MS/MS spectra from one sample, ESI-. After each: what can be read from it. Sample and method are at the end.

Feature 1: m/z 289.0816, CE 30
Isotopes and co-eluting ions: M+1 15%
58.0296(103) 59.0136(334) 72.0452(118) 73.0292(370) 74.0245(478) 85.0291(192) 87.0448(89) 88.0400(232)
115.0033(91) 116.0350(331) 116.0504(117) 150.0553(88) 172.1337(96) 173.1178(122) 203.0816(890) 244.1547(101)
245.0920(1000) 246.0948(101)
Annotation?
Ion C14H13N2O5-, likely [M-H]- of C14H14N2O5; structure open. Observed at 2.9 min.
Peaks:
m/z 58.0296 C2H4NO-
m/z 59.0136 C2H3O2-
m/z 72.0452 C3H6NO-
m/z 73.0292 C3H5O2-
m/z 74.0245 C2H4NO2-
m/z 85.0291 C4H5O2-
m/z 87.0448 C4H7O2-
m/z 88.0400 C3H6NO2-
m/z 115.0033 C4H3O4-
m/z 116.0350 C4H6NO3-
m/z 116.0504 C8H6N-
m/z 150.0553 C8H8NO2-
m/z 203.0816 C11H11N2O2-
m/z 245.0920 C13H13N2O3-

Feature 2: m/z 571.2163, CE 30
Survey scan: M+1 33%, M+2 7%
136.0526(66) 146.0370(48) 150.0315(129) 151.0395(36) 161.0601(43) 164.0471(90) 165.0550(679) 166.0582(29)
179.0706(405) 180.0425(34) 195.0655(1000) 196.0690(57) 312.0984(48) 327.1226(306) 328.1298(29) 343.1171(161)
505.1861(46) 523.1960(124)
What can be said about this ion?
Ion C30H35O11-, likely [M-H]- of C30H36O11; structure open. Observed at 2.9 min.
Peaks:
m/z 150.0315 C8H6O3-•
m/z 161.0601 C10H9O2-
m/z 165.0550 C9H9O3-
m/z 179.0706 C10H11O3-
m/z 195.0655 C10H11O4-
m/z 327.1226 C19H19O5-
m/z 343.1171 C19H19O6-
m/z 505.1861 C29H29O8-
m/z 523.1960 C29H31O9-

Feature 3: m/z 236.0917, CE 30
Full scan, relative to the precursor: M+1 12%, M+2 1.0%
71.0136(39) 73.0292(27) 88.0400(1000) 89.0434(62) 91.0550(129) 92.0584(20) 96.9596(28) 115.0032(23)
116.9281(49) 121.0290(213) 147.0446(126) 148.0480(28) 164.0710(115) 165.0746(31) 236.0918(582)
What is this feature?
The ion is C12H14NO4-. Observed at 2.9 min.
Peaks:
m/z 88.0400 C3H6NO2-
m/z 91.0550 C7H7-
m/z 121.0290 C7H5O2-
m/z 147.0446 C9H7O2-
m/z 164.0710 C9H10NO2-
m/z 236.0918 C12H14NO4- precursor

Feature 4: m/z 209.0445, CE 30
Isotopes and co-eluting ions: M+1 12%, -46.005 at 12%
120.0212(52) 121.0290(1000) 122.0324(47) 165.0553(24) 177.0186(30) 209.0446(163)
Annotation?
The ion is C10H9O5-. Observed at 2.9 min.
Peaks:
m/z 121.0290 C7H5O2-
m/z 209.0446 C10H9O5- precursor

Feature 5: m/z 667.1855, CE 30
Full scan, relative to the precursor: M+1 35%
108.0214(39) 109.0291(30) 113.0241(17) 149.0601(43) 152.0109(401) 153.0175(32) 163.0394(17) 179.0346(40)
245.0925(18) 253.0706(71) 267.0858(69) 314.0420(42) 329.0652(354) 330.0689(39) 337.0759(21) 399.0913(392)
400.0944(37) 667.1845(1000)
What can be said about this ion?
Ion C30H35O17-, likely [M-H]- of C30H36O17; structure open. Observed at 2.9 min.
Peaks:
m/z 109.0291 C6H5O2-
m/z 113.0241 C5H5O3-
m/z 149.0601 C9H9O2-
m/z 152.0109 C7H4O4-•
m/z 163.0394 C9H7O3-
m/z 179.0346 C9H7O4-
m/z 253.0706 C12H13O6-
m/z 267.0858 C13H15O6-
m/z 314.0420 C16H10O7-•
m/z 329.0652 C17H13O7-
m/z 337.0759 C12H17O11-
m/z 399.0913 C17H19O11-
m/z 667.1845 C30H35O17- precursor

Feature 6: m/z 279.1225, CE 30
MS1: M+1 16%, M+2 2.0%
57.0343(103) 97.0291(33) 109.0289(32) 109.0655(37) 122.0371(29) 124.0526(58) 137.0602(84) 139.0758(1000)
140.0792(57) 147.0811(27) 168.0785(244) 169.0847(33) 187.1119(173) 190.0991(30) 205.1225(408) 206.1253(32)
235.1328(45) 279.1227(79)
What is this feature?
Ion C15H19O5-, likely [M-H]- of C15H20O5; structure open. Observed at 3.0 min.
Ranked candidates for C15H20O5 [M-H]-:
Phaseic acid, CC(C=CC1(O)C2(C)COC1(C)CC(=O)C2)=CC(=O)O, p=0.27
CC(C=CC12OCC1(O)CC(=O)CC2(C)C)=CC(=O)O, p=0.04
something else, p=0.69
Peaks:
m/z 57.0343 C3H5O-
m/z 137.0602 C8H9O2-
m/z 139.0758 C8H11O2-
m/z 168.0785 C9H12O3-•
m/z 187.1119 C13H15O-
m/z 205.1225 C13H17O2-
m/z 235.1328 C14H19O3-
m/z 279.1227 C15H19O5- precursor

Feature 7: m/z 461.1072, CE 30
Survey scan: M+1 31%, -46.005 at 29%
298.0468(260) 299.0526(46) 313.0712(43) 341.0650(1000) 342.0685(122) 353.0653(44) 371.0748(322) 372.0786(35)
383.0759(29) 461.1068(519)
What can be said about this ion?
The ion is C22H21O11-. Observed at 3.0 min.
Peaks:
m/z 298.0468 C16H10O6-•
m/z 313.0712 C17H13O6-
m/z 341.0650 C18H13O7-
m/z 353.0653 C19H13O7-
m/z 371.0748 C19H15O8-
m/z 461.1068 C22H21O11- precursor

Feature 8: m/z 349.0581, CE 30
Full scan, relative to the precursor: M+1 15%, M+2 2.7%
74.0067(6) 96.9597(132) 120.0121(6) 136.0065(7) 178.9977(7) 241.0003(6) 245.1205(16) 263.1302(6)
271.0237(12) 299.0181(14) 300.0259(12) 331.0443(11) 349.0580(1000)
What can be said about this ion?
Not annotated. Observed at 3.0 min.

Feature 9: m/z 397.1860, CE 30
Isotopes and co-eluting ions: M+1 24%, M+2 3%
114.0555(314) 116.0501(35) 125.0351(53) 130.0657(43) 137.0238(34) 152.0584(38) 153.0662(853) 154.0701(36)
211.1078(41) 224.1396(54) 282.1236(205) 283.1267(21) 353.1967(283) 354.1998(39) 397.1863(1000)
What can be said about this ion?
The ion is C21H25N4O4-. Observed at 2.9 min.
Peaks:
m/z 114.0555 C5H8NO2-
m/z 116.0501 C8H6N-
m/z 125.0351 C5H5N2O2-
m/z 130.0657 C9H8N-
m/z 137.0238 C7H5O3-
m/z 153.0662 C7H9N2O2-
m/z 211.1078 C10H15N2O3-
m/z 224.1396 C11H18N3O2-
m/z 282.1236 C16H16N3O2-
m/z 353.1967 C20H25N4O2-
m/z 397.1863 C21H25N4O4- precursor

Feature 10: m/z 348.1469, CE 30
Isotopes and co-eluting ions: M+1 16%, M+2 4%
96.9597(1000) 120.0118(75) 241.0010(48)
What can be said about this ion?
Ion C15H26NO6S-, likely [M-H]- of C15H27NO6S; structure open. Class: Carboxylic acids and derivatives. Observed at 2.9 min.
Peaks:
m/z 96.9597 HO4S-
m/z 120.0118 C3H6NO2S-

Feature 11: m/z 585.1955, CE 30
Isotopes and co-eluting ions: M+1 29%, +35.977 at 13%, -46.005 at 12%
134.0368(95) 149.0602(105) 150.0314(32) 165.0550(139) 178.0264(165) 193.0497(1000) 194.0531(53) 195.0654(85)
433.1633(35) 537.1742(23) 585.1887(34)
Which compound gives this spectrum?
The ion is C30H33O12-. Observed at 2.9 min.
Peaks:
m/z 149.0602 C9H9O2-
m/z 165.0550 C9H9O3-
m/z 178.0264 C9H6O4-•
m/z 193.0497 C10H9O4-
m/z 195.0654 C10H11O4-
m/z 585.1887 C30H33O12- precursor

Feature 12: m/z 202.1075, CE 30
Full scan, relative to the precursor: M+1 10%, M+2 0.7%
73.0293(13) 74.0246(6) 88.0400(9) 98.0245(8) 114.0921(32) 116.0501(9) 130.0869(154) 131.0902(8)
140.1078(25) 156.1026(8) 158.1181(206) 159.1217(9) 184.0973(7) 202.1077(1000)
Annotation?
The ion is C9H16NO4-. Observed at 2.9 min.
Peaks:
m/z 73.0293 C3H5O2-
m/z 88.0400 C3H6NO2-
m/z 114.0921 C6H12NO-
m/z 116.0501 C8H6N-
m/z 130.0869 C6H12NO2-
m/z 140.1078 C8H14NO-
m/z 158.1181 C8H16NO2-
m/z 202.1077 C9H16NO4- precursor

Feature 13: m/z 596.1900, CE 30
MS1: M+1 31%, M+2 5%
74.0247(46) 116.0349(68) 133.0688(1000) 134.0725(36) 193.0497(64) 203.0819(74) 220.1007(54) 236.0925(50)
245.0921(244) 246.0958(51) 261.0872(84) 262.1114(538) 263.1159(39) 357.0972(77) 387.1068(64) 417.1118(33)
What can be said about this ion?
Unknown. Observed at 3.0 min.

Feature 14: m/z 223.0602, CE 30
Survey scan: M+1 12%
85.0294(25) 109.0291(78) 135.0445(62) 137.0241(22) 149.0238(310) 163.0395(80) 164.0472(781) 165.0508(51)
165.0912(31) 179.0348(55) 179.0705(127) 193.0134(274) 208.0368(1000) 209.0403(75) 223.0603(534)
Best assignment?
Sinapic acid, C11H12O5, [M-H]-, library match (level 2). SMILES COc1cc(C=CC(=O)O)cc(OC)c1O Regioisomers cannot be ruled out by MS2. Observed at 2.9 min.
Peaks:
m/z 109.0291 C6H5O2-
m/z 135.0445 C8H7O2-
m/z 137.0241 C7H5O3-
m/z 149.0238 C8H5O3-
m/z 163.0395 C9H7O3- coumarate
m/z 164.0472 C9H8O3-•
m/z 179.0705 C10H11O3-
m/z 193.0134 C9H5O5-
m/z 208.0368 C10H8O5-•
m/z 223.0603 C11H11O5- precursor

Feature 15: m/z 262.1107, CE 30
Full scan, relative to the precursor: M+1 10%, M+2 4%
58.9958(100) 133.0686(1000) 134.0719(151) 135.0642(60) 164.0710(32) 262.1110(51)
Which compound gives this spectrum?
Ion C11H20NO4S-, likely [M-H]- of C11H21NO4S; structure open. Observed at 3.0 min.
Peaks:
m/z 58.9958 C2H3S-
m/z 133.0686 C6H13OS-
m/z 262.1110 C11H20NO4S- precursor

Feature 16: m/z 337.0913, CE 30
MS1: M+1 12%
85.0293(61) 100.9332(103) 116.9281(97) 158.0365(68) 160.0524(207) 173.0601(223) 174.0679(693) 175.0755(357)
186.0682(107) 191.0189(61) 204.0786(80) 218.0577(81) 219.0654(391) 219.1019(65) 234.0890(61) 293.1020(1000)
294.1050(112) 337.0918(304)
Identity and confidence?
Ion C16H17O8-, likely [M-H]- of C16H18O8; structure open. Observed at 2.9 min.
Peaks:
m/z 85.0293 C4H5O2-
m/z 160.0524 C10H8O2-•
m/z 173.0601 C11H9O2-
m/z 174.0679 C11H10O2-•
m/z 175.0755 C11H11O2-
m/z 186.0682 C12H10O2-•
m/z 191.0189 C6H7O7-
m/z 219.0654 C12H11O4-
m/z 219.1019 C13H15O3-
m/z 293.1020 C15H17O6-
m/z 337.0918 C16H17O8- precursor

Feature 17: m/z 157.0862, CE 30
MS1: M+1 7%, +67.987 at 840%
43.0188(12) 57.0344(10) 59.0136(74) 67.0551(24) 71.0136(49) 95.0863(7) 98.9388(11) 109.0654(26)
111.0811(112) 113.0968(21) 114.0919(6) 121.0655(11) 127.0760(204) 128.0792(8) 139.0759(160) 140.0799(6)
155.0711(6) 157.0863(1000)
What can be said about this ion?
The ion is C8H13O3-. Observed at 2.9 min.
Peaks:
m/z 43.0188 C2H3O-
m/z 57.0344 C3H5O-
m/z 59.0136 C2H3O2-
m/z 67.0551 C5H7-
m/z 71.0136 C3H3O2-
m/z 109.0654 C7H9O-
m/z 111.0811 C7H11O-
m/z 113.0968 C7H13O-
m/z 121.0655 C8H9O-
m/z 127.0760 C7H11O2-
m/z 139.0759 C8H11O2-
m/z 157.0863 C8H13O3- precursor

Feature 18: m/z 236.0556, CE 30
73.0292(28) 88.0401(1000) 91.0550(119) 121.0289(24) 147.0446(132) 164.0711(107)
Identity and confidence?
Ion C11H10NO5-, likely [M-H]- of C11H11NO5; structure open. Observed at 3.0 min.
Peaks:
m/z 88.0401 C3H6NO2-
m/z 91.0550 C7H7-
m/z 147.0446 C9H7O2-
m/z 164.0711 C9H10NO2-

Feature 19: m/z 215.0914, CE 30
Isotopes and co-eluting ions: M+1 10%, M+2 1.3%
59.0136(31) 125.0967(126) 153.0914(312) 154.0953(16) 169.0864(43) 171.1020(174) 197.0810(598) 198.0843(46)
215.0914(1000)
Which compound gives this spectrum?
The ion is C10H15O5-. Observed at 2.9 min.
Peaks:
m/z 59.0136 C2H3O2-
m/z 125.0967 C8H13O-
m/z 153.0914 C9H13O2-
m/z 169.0864 C9H13O3-
m/z 171.1020 C9H15O3-
m/z 197.0810 C10H13O4-
m/z 215.0914 C10H15O5- precursor

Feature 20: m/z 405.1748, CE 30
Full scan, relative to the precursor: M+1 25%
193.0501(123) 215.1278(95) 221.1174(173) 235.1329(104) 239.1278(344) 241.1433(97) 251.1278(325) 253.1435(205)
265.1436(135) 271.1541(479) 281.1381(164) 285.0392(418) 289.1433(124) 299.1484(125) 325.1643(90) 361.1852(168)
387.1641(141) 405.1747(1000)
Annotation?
The ion is C18H29O10-. Observed at 3.0 min.
Peaks:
m/z 193.0501 C10H9O4-
m/z 215.1278 C11H19O4-
m/z 221.1174 C13H17O3-
m/z 235.1329 C14H19O3-
m/z 239.1278 C13H19O4-
m/z 241.1433 C13H21O4-
m/z 251.1278 C14H19O4-
m/z 253.1435 C14H21O4-
m/z 265.1436 C15H21O4-
m/z 271.1541 C14H23O5-
m/z 281.1381 C15H21O5-
m/z 289.1433 C17H21O4-
m/z 299.1484 C15H23O6-
m/z 325.1643 C17H25O6-
m/z 361.1852 C17H29O8-
m/z 387.1641 C18H27O9-
m/z 405.1747 C18H29O10- precursor

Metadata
Sample origin: Medicago sativa (alfalfa silage)
Mass spectrometer: Thermo Orbitrap Exploris 120
This injection: method: negative mode; material: alfalfa silage; treatment: no inoculation (water spray control); factor: No inoculation; sample source: CK Silage; chromatography: Reversed phase; Phenomenex Kinetex HILIC (50 x 2.1 mm, 2.6 μm)
Project: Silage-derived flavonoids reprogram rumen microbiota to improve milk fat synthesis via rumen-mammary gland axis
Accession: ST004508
